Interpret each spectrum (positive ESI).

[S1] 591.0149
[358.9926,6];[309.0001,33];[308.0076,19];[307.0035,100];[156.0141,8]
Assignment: Ion formula C20H18Cl2N8NaO4S2+; adduct and structure open. Class: Benzene and substituted derivatives. Confidence 0.97. tR 178 s.

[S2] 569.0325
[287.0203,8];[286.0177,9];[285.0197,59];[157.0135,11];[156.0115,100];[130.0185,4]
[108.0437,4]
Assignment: Ion formula C20H19Cl2N8O4S2+; adduct and structure open. Confidence 1.00. tR 179 s.

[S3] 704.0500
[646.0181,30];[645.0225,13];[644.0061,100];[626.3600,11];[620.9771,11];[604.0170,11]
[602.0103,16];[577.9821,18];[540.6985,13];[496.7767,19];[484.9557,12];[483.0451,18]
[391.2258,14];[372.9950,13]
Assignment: Formula C18H20F3N3O23 ([M+H]+), rings plus double bonds: 9. No structure assigned. tR 340 s.

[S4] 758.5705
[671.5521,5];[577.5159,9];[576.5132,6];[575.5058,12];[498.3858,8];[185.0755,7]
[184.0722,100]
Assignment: phosphatidylcholine; PC 34:2; C42H80NO8P; [M+H]+. Only the total of carbons and double bonds is known. tR 407 s.

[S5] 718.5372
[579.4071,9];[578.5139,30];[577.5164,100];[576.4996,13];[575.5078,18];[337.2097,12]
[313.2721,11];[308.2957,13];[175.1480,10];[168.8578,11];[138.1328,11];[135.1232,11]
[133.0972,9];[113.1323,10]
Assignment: Level 3: PE 34:1 | C39H76NO8P | [M+H]+. tR 421 s.

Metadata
Instrument: maXis
Run type: pooled QC
Method: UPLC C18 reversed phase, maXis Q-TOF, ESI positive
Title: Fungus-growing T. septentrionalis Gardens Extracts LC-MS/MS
Tags: Trachymyrmex septentrionalis
